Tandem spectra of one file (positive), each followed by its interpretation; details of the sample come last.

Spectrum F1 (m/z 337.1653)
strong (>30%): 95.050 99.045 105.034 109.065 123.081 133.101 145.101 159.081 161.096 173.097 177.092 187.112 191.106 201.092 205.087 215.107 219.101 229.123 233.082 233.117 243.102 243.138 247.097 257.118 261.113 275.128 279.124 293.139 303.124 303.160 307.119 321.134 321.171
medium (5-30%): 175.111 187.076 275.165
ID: Ion formula C18H25O6+; adduct and structure open. It comes off at 3.9 min.
Fragment ions: m/z 95.050 C6H7O+; m/z 99.045 C5H7O2+; m/z 105.034 C7H5O+; m/z 109.065 C7H9O+; m/z 123.081 C8H11O+; m/z 133.101 C10H13+; m/z 145.101 C11H13+; m/z 159.081 C11H11O+; m/z 161.096 C11H13O+; m/z 173.097 C12H13O+; m/z 177.092 C11H13O2+; m/z 187.076 C12H11O2+; m/z 187.112 C13H15O+; m/z 201.092 C13H13O2+; m/z 205.087 C12H13O3+; m/z 215.107 C14H15O2+; m/z 229.123 C15H17O2+; m/z 233.082 C13H13O4+; m/z 243.102 C15H15O3+ (loss of C3H10O3); m/z 243.138 C16H19O2+ (loss of C2H6O4); m/z 247.097 C14H15O4+ (loss of C4H10O2); m/z 257.118 C16H17O3+ (loss of C2H8O3); m/z 261.113 C15H17O4+ (loss of C3H8O2); m/z 275.128 C16H19O4+ (loss of C2H6O2); m/z 275.165 C17H23O3+ (loss of CH2O3); m/z 279.124 C15H19O5+ (loss of C3H6O); m/z 293.139 C16H21O5+ (loss of C2H4O); m/z 303.124 C17H19O5+ (loss of CH6O); m/z 307.119 C16H19O6+ (loss of C2H6); m/z 321.134 C17H21O6+ (loss of CH4)

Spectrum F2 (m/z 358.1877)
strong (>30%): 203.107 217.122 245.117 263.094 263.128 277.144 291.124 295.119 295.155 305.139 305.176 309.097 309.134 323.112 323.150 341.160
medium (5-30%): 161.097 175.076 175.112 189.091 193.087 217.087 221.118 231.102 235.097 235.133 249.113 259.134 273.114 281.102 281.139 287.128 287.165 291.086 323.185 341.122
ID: Ion C17H28NO7+, likely [M+NH4]+ of C17H24O7; structure open. It comes off at 3.9 min.
Fragment ions: m/z 161.097 C11H13O+; m/z 175.076 C11H11O2+; m/z 175.112 C12H15O+; m/z 189.091 C12H13O2+; m/z 193.087 C11H13O3+; m/z 217.122 C14H17O2+; m/z 221.118 C13H17O3+; m/z 231.102 C14H15O3+; m/z 235.133 C14H19O3+; m/z 245.117 C15H17O3+; m/z 249.113 C14H17O4+; m/z 259.134 C16H19O3+ (loss of CH9NO4); m/z 273.114 C16H17O4+ (loss of CH11NO3); m/z 277.144 C16H21O4+ (loss of CH7NO3); m/z 281.102 C14H17O6+ (loss of C3H11NO); m/z 281.139 C15H21O5+ (loss of C2H7NO2); m/z 287.128 C17H19O4+ (loss of H9NO3); m/z 291.124 C16H19O5+ (loss of CH9NO2); m/z 295.119 C15H19O6+ (loss of C2H9NO); m/z 295.155 C16H23O5+ (loss of CH5NO2); m/z 305.139 C17H21O5+ (loss of 2 H2O + NH3); m/z 309.134 C16H21O6+ (loss of CH7NO); m/z 323.150 C17H23O6+ (loss of H2O + NH3); m/z 341.160 C17H25O7+ (loss of NH3)

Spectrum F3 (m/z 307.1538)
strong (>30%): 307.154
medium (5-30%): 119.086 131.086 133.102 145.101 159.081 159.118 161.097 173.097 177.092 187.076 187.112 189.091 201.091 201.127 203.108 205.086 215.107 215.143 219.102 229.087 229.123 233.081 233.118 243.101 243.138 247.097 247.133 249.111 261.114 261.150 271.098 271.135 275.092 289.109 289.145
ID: Ion formula C17H23O5+; adduct and structure open. It comes off at 4.0 min.
Fragment ions: m/z 119.086 C9H11+; m/z 131.086 C10H11+; m/z 133.102 C10H13+; m/z 145.101 C11H13+; m/z 159.081 C11H11O+; m/z 159.118 C12H15+; m/z 161.097 C11H13O+; m/z 173.097 C12H13O+; m/z 177.092 C11H13O2+; m/z 187.076 C12H11O2+; m/z 187.112 C13H15O+; m/z 189.091 C12H13O2+; m/z 201.091 C13H13O2+; m/z 201.127 C14H17O+; m/z 203.108 C13H15O2+; m/z 205.086 C12H13O3+; m/z 215.107 C14H15O2+ (loss of C3H8O3); m/z 219.102 C13H15O3+ (loss of C4H8O2); m/z 229.087 C14H13O3+ (loss of C3H10O2); m/z 229.123 C15H17O2+ (loss of C2H6O3); m/z 233.081 C13H13O4+ (loss of C4H10O); m/z 233.118 C14H17O3+ (loss of C3H6O2); m/z 243.138 C16H19O2+ (loss of CH2O2 + H2O); m/z 247.097 C14H15O4+ (loss of C3H8O); m/z 247.133 C15H19O3+ (loss of C2H4O2); m/z 261.114 C15H17O4+ (loss of C2H6O); m/z 261.150 C16H21O3+ (loss of CH2O2); m/z 271.135 C17H19O3+ (loss of 2 H2O); m/z 289.145 C17H21O4+ (loss of H2O); m/z 307.154 C17H23O5+ (precursor)

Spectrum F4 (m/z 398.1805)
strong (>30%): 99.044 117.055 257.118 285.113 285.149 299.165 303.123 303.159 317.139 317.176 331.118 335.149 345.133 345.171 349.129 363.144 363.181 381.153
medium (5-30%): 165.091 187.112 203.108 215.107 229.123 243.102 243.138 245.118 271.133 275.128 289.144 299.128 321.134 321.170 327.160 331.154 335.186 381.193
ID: Ion C19H28NO8+, likely [M+NH4]+ of C19H24O8; structure open. It comes off at 4.0 min.
Fragment ions: m/z 99.044 C5H7O2+; m/z 117.055 C5H9O3+; m/z 165.091 C10H13O2+; m/z 187.112 C13H15O+; m/z 203.108 C13H15O2+; m/z 215.107 C14H15O2+; m/z 229.123 C15H17O2+; m/z 245.118 C15H17O3+; m/z 257.118 C16H17O3+; m/z 271.133 C17H19O3+; m/z 275.128 C16H19O4+; m/z 285.113 C17H17O4+; m/z 285.149 C18H21O3+; m/z 289.144 C17H21O4+; m/z 299.128 C18H19O4+ (loss of CH9NO4); m/z 303.123 C17H19O5+ (loss of C2H9NO3); m/z 303.159 C18H23O4+ (loss of CH5NO4); m/z 317.139 C18H21O5+ (loss of CH7NO3); m/z 321.134 C17H21O6+ (loss of C2H7NO2); m/z 321.170 C18H25O5+ (loss of CH3NO3); m/z 331.118 C18H19O6+ (loss of CH9NO2); m/z 335.149 C18H23O6+ (loss of CH5NO2); m/z 349.129 C18H21O7+ (loss of CH7NO); m/z 363.144 C19H23O7+ (loss of H2O + NH3)

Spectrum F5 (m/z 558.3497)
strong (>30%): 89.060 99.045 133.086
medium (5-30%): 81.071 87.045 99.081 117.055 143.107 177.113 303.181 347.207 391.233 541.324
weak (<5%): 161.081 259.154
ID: Ion C25H52NO12+, likely [M+NH4]+ of C25H48O12; structure open. It comes off at 4.0 min.
Fragment ions: m/z 81.071 C6H9+; m/z 87.045 C4H7O2+; m/z 89.060 C4H9O2+; m/z 99.045 C5H7O2+; m/z 99.081 C6H11O+; m/z 117.055 C5H9O3+; m/z 133.086 C6H13O3+; m/z 143.107 C8H15O2+; m/z 161.081 C7H13O4+; m/z 177.113 C8H17O4+; m/z 259.154 C13H23O5+; m/z 303.181 C15H27O6+; m/z 541.324 C25H49O12+ (loss of NH3)

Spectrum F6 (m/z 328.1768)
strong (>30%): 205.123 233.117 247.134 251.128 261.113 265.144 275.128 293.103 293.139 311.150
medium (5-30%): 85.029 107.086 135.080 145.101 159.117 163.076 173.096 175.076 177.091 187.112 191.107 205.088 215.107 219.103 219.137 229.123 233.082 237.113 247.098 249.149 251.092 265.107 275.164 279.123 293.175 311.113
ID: Ion C16H26NO6+, likely [M+NH4]+ of C16H22O6; structure open. It comes off at 4.0 min.
Fragment ions: m/z 85.029 C4H5O2+; m/z 107.086 C8H11+; m/z 135.080 C9H11O+; m/z 145.101 C11H13+; m/z 159.117 C12H15+; m/z 163.076 C10H11O2+; m/z 173.096 C12H13O+; m/z 175.076 C11H11O2+; m/z 177.091 C11H13O2+; m/z 187.112 C13H15O+; m/z 191.107 C12H15O2+; m/z 205.123 C13H17O2+; m/z 215.107 C14H15O2+; m/z 219.103 C13H15O3+; m/z 229.123 C15H17O2+ (loss of CH9NO4); m/z 233.082 C13H13O4+ (loss of C3H13NO2); m/z 233.117 C14H17O3+ (loss of C2H9NO3); m/z 237.113 C13H17O4+ (loss of C3H9NO2); m/z 247.098 C14H15O4+ (loss of C2H11NO2); m/z 247.134 C15H19O3+ (loss of CH7NO3); m/z 249.149 C15H21O3+ (loss of CH5NO3); m/z 251.092 C13H15O5+ (loss of C3H11NO); m/z 251.128 C14H19O4+ (loss of C2H7NO2); m/z 261.113 C15H17O4+ (loss of CH9NO2); m/z 265.107 C14H17O5+ (loss of C2H9NO); m/z 265.144 C15H21O4+ (loss of CH5NO2); m/z 275.128 C16H19O4+ (loss of 2 H2O + NH3); m/z 279.123 C15H19O5+ (loss of CH7NO); m/z 293.139 C16H21O5+ (loss of H2O + NH3); m/z 311.150 C16H23O6+ (loss of NH3)

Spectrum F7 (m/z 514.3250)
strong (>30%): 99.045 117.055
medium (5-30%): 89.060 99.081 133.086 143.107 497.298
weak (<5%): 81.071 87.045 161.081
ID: Ion C23H48NO11+, likely [M+NH4]+ of C23H44O11; structure open. It comes off at 4.1 min.
Fragment ions: m/z 81.071 C6H9+; m/z 87.045 C4H7O2+; m/z 89.060 C4H9O2+; m/z 99.045 C5H7O2+; m/z 99.081 C6H11O+; m/z 117.055 C5H9O3+; m/z 133.086 C6H13O3+; m/z 143.107 C8H15O2+; m/z 161.081 C7H13O4+; m/z 497.298 C23H45O11+ (loss of NH3)

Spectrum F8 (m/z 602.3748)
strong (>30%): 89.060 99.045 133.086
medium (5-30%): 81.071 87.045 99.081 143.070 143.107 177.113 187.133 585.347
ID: Ion C27H56NO13+, likely [M+NH4]+ of C27H52O13; structure open. It comes off at 4.1 min.
Fragment ions: m/z 81.071 C6H9+; m/z 87.045 C4H7O2+; m/z 89.060 C4H9O2+; m/z 99.045 C5H7O2+; m/z 99.081 C6H11O+; m/z 133.086 C6H13O3+; m/z 143.070 C7H11O3+; m/z 143.107 C8H15O2+; m/z 177.113 C8H17O4+; m/z 187.133 C10H19O3+

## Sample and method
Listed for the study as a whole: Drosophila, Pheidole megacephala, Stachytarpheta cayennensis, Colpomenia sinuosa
Mass spectrometer: Q Exactive
Preparation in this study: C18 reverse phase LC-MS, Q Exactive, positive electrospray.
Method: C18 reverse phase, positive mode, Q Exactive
Extract: methanol (100%)
Latitude and longitude as deposited: 21.59 N, 157.95 W
Material: seawater dissolved organic matter
Title: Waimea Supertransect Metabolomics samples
